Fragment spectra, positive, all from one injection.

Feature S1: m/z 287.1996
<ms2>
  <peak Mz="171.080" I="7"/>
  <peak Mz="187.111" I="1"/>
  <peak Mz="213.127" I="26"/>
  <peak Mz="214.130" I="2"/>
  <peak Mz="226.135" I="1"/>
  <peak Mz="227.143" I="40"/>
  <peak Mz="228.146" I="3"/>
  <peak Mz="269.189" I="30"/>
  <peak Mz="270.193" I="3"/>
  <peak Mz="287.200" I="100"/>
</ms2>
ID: C19H27O2+; most likely C19H26O2 as [M+H]+. No structure assigned. Confidence 0.93. Retention 8.8 min.
Assigned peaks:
- 171.080 = C12H11O+
- 213.127 = C15H17O+ (loss of C4H10O)
- 227.143 = C16H19O+ (loss of C3H8O)
- 269.189 = C19H25O+ (loss of H2O)
- 287.200 = precursor
Chance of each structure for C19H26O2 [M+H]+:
- 19-Nor-4-hydroxyabieta-8,11,13-trien-7-one, CC(C)c1ccc2c(c1)C(=O)CC1C(C)(O)CCCC21C 40%
- 1,12-dihydroxy-20-norabieta-5(10),8,11,13-tetraene, CC(C)c1cc2c(cc1O)C1=C(CC2)C(C)(C)CCC1O 10%
- COc1cc2c(cc1C(C)C)C=C1C(C)(O)CCCC12C 6%
- not listed 44%

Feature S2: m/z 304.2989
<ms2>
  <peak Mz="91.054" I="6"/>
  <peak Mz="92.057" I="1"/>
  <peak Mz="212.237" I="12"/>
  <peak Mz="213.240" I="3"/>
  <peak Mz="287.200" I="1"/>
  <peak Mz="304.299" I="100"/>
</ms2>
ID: Benzododecinium, CCCCCCCCCCCC[N+](C)(C)Cc1ccccc1 or a close isomer (C21H38N, [M]+). Class: Benzene and substituted derivatives. Confidence 0.97. Retention 8.9 min.
Assigned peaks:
- 91.054 = C7H7+
- 212.237 = C14H30N+ (loss of C7H8)
- 304.299 = precursor
Chance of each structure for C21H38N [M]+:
- Benzododecinium, CCCCCCCCCCCC[N+](C)(C)Cc1ccccc1 97%
- not listed 3%

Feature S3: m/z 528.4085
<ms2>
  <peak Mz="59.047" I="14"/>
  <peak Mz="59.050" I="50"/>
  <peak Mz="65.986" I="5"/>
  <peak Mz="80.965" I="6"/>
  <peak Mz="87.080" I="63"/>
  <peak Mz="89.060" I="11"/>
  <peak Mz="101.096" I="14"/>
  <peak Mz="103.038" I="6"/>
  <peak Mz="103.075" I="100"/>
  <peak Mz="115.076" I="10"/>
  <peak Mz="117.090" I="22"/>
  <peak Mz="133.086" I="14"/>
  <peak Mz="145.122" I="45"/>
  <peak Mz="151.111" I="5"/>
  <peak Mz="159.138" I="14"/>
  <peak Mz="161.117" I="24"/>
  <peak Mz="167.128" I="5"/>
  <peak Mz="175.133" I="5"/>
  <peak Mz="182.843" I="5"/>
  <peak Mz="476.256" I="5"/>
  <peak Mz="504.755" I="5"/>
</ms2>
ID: C26H58NO9+; most likely C26H54O9 as [M+NH4]+. No structure assigned. Confidence 0.92. Retention 9.0 min.
Assigned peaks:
- 59.050 = C3H7O+
- 87.080 = C5H11O+
- 89.060 = C4H9O2+
- 101.096 = C6H13O+
- 103.038 = C4H7O3+
- 103.075 = C5H11O2+
- 115.076 = C6H11O2+
- 117.090 = C6H13O2+
- 133.086 = C6H13O3+
- 145.122 = C8H17O2+
- 151.111 = C10H15O+
- 159.138 = C9H19O2+
- 161.117 = C8H17O3+
- 175.133 = C9H19O3+
Chance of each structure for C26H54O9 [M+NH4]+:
- CCOC(C)COC(C)COC(C)COC(C)COC(C)COC(C)COC(C)COC(C)CO 24%
- CCOCC(C)OCC(C)OCC(C)OCC(C)OCC(C)OCC(C)OCC(C)OCC(C)O 14%
- not listed 62%

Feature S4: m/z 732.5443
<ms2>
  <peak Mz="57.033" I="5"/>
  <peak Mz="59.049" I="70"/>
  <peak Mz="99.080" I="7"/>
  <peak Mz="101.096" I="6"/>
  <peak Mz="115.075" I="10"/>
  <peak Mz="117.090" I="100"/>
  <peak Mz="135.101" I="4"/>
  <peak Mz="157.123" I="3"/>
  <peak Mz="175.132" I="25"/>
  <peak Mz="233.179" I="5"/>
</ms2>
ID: [M+NH4]+ of C36H74O13: PPG (12), CC(O)COC(C)COC(C)COC(C)COC(C)COC(C)COC(C)COC(C)COC(C)COC(C)COC(C)COC(C)CO. Confidence 0.93. Retention 9.0 min.
Assigned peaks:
- 57.033 = C3H5O+
- 59.049 = C3H7O+
- 99.080 = C6H11O+
- 101.096 = C6H13O+
- 115.075 = C6H11O2+
- 117.090 = C6H13O2+
- 175.132 = C9H19O3+
Chance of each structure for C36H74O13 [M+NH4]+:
- PPG (12), CC(O)COC(C)COC(C)COC(C)COC(C)COC(C)COC(C)COC(C)COC(C)COC(C)COC(C)COC(C)CO 93%
- not listed 7%

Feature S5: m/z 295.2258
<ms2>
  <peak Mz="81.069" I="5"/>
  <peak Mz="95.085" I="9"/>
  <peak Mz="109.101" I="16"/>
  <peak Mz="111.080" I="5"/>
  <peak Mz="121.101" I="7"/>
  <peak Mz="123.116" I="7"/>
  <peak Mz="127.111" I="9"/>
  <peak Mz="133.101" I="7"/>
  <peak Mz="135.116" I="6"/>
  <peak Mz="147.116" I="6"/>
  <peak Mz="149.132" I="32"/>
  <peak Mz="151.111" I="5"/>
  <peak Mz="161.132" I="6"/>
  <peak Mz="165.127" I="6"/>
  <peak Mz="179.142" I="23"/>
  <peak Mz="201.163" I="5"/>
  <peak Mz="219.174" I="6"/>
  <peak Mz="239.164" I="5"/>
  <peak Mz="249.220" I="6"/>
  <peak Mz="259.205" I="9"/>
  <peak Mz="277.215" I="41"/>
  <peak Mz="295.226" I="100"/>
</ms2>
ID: Ion formula C18H31O3+; adduct and structure open. Confidence 1.00. Retention 9.1 min.
Assigned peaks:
- 81.069 = C6H9+
- 95.085 = C7H11+
- 109.101 = C8H13+
- 111.080 = C7H11O+
- 121.101 = C9H13+
- 123.116 = C9H15+
- 127.111 = C8H15O+
- 133.101 = C10H13+
- 135.116 = C10H15+
- 147.116 = C11H15+
- 149.132 = C11H17+
- 151.111 = C10H15O+
- 161.132 = C12H17+
- 165.127 = C11H17O+
- 179.142 = C12H19O+
- 201.163 = C15H21+ (loss of C3H10O3)
- 219.174 = C15H23O+ (loss of C3H8O2)
- 239.164 = C14H23O3+ (loss of C4H8)
- 249.220 = C17H29O+ (loss of CH2O2)
- 259.205 = C18H27O+ (loss of 2 H2O)
- 277.215 = C18H29O2+ (loss of H2O)
- 295.226 = precursor

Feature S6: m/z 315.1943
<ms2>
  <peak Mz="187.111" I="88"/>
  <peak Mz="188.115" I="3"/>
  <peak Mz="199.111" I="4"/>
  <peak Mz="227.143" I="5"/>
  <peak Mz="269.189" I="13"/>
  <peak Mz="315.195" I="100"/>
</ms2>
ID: [M+H]+ of 1,4a-dimethyl-9-oxo-7-propan-2-yl-3,4,10,10a-tetrahydro-2H-phenanthrene-1-carboxylic acid (C20H26O3); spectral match. CC(C)c1ccc2c(c1)C(=O)CC1C(C)(C(=O)O)CCCC21C Regioisomers cannot be ruled out by MS2. Retention 9.2 min.
Assigned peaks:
- 187.111 = C13H15O+
- 199.111 = C14H15O+
- 227.143 = C16H19O+ (loss of C4H8O2)
- 269.189 = C19H25O+ (loss of CH2O2)
- 315.195 = precursor

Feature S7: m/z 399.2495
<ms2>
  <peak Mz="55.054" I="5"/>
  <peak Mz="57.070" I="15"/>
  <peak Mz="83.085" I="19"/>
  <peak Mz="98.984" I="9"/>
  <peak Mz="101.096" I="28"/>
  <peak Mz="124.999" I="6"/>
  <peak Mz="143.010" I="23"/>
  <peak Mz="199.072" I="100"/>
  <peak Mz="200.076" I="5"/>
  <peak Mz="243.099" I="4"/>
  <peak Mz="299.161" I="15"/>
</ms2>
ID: Level 2: Tri(butoxyethyl)phosphate | C18H39O7P | [M+H]+ | CCCCOCCOP(=O)(OCCOCCCC)OCCOCCCC Isomers are not excluded. Retention 9.6 min.
Assigned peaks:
- 57.070 = C4H9+
- 83.085 = C6H11+
- 98.984 = H4O4P+
- 101.096 = C6H13O+
- 124.999 = C2H6O4P+
- 143.010 = C2H8O5P+
- 199.072 = C6H16O5P+
- 243.099 = C8H20O6P+
- 299.161 = C12H28O6P+

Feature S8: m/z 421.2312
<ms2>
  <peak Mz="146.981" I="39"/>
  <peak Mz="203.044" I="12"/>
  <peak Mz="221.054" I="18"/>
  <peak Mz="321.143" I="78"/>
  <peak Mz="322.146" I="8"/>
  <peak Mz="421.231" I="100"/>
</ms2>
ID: C18H39NaO7P+; most likely C18H39O7P as [M+Na]+. No structure assigned. Confidence 1.00. Retention 9.6 min.
Assigned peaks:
- 146.981 = C2H5NaO4P+
- 203.044 = C6H13NaO4P+
- 221.054 = C6H15NaO5P+
- 321.143 = C12H27NaO6P+
- 421.231 = precursor
Chance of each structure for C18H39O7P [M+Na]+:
- Tri(butoxyethyl)phosphate, CCCCOCCOP(=O)(OCCOCCCC)OCCOCCCC 17%
- not listed 83%

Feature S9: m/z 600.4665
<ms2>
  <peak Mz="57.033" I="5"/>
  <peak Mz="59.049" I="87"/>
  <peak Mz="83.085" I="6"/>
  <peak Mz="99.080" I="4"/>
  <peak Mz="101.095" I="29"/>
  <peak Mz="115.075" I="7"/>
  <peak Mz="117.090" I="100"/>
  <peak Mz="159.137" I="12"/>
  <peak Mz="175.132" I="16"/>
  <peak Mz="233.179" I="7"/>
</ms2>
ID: C30H66NO10+; most likely C30H62O10 as [M+NH4]+. No structure assigned. Confidence 0.91. Retention 9.6 min.
Assigned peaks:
- 57.033 = C3H5O+
- 59.049 = C3H7O+
- 83.085 = C6H11+
- 101.095 = C6H13O+
- 115.075 = C6H11O2+
- 117.090 = C6H13O2+
- 159.137 = C9H19O2+
- 175.132 = C9H19O3+

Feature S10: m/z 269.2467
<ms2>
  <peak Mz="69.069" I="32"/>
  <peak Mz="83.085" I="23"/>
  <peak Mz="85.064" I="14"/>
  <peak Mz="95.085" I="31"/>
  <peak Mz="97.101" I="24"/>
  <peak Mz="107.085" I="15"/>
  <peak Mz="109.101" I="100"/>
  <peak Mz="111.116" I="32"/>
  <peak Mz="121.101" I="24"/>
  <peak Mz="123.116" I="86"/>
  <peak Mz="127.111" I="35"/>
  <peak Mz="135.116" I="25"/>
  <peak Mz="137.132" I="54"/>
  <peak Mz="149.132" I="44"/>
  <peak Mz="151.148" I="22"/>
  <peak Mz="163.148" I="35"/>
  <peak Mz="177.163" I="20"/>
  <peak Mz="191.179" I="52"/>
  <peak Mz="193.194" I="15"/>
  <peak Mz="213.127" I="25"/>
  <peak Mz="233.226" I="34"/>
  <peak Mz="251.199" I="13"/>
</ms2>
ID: C17H33O2+; most likely C17H32O2 as [M+H]+. No structure assigned. Confidence 0.81. Retention 9.7 min.
Assigned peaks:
- 69.069 = C5H9+
- 83.085 = C6H11+
- 85.064 = C5H9O+
- 95.085 = C7H11+
- 97.101 = C7H13+
- 107.085 = C8H11+
- 109.101 = C8H13+
- 111.116 = C8H15+
- 121.101 = C9H13+
- 123.116 = C9H15+
- 127.111 = C8H15O+
- 135.116 = C10H15+
- 137.132 = C10H17+
- 151.148 = C11H19+
- 191.179 = C14H23+ (loss of C3H10O2)
- 193.194 = C14H25+ (loss of C3H8O2)
- 233.226 = C17H29+ (loss of 2 H2O)
Chance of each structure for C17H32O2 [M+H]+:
- CC(O)CC1C(C)(O)CCC2C(C)(C)CCCC21C 12%
- CC1CC(C)(C)C2CCC(C)(O)C(CCO)C2(C)C1 3%
- not listed 85%

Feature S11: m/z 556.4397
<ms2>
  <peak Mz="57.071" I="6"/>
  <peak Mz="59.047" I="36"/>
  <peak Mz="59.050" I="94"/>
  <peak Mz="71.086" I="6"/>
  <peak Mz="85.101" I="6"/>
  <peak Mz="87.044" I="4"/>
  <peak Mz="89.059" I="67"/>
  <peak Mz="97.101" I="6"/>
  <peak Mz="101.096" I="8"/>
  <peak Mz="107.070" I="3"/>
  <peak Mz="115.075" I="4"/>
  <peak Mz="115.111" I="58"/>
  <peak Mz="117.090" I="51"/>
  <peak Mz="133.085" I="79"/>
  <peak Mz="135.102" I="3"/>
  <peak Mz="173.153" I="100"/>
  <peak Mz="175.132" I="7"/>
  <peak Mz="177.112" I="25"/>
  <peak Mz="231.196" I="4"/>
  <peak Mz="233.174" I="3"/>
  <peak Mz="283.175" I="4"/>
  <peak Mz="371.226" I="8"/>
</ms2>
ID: C28H62NO9+; most likely C28H58O9 as [M+NH4]+. No structure assigned. Confidence 0.99. Retention 9.8 min.
Assigned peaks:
- 59.050 = C3H7O+
- 71.086 = C5H11+
- 85.101 = C6H13+
- 87.044 = C4H7O2+
- 89.059 = C4H9O2+
- 97.101 = C7H13+
- 101.096 = C6H13O+
- 115.111 = C7H15O+
- 117.090 = C6H13O2+
- 133.085 = C6H13O3+
- 173.153 = C10H21O2+
- 175.132 = C9H19O3+
- 177.112 = C8H17O4+
- 283.175 = C12H27O7+
- 371.226 = C16H35O9+
Chance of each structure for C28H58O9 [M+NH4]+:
- Octaethylene glycol monododecyl ether, CCCCCCCCCCCCOCCOCCOCCOCCOCCOCCOCCOCCO 30%
- CCCCCCOCCOCCOCCOCCOCCOCCOCCOCCOCCCCCC 5%
- CCCCOCC(C)OCC(C)OCC(C)OCC(C)OCC(C)OCC(C)OCC(C)OCC(C)O 3%
- not listed 62%

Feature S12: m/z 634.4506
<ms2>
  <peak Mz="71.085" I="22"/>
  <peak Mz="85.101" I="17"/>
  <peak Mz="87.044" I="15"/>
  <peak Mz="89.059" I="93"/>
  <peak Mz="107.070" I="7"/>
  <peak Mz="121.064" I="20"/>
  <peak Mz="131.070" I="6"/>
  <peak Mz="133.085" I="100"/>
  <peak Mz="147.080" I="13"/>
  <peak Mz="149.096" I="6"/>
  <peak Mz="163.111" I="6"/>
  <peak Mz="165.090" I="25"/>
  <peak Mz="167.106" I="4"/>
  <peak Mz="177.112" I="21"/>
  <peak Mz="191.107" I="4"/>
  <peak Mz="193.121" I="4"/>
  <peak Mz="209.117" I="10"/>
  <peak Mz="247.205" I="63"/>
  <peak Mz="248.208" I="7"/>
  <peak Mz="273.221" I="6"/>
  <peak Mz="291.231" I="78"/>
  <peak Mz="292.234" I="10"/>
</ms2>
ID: Neutral formula C33H60O10 ([M+NH4]+); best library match Nonoxynol-9, SMILES CCCCCCCCCc1ccc(OCCOCCOCCOCCOCCOCCOCCOCCOCCO)cc1. Retention 9.9 min.
Assigned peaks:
- 71.085 = C5H11+ (*CCCCC)
- 85.101 = C6H13+ (*CCCCCC)
- 87.044 = C4H7O2+
- 89.059 = C4H9O2+ (*CCOCCO)
- 107.070 = C4H11O3+ (*OCCOCCO)
- 121.064 = C8H9O+
- 131.070 = C6H11O3+
- 133.085 = C6H13O3+ (*CCOCCOCCO)
- 147.080 = C10H11O+
- 149.096 = C10H13O+
- 163.111 = C11H15O+
- 165.090 = C10H13O2+
- 177.112 = C8H17O4+ (*CCOCCOCCOCCO)
- 191.107 = C12H15O2+
- 193.121 = C12H17O2+
- 209.117 = C12H17O3+
- 247.205 = C17H27O+ (*CCOc1ccc(CCCCCCCCC)cc1)
- 291.231 = C19H31O2+ (*CCOCCOc1ccc(CCCCCCCCC)cc1)

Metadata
Source given for the study: environmental samples
MS platform: LTQ Orbitrap Elite
Latitude and longitude as deposited: 32.58 N, 117.13 W
Method: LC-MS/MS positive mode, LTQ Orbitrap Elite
Material: aerosol
Setting: coastal air
Site: Imperial Beach
Study: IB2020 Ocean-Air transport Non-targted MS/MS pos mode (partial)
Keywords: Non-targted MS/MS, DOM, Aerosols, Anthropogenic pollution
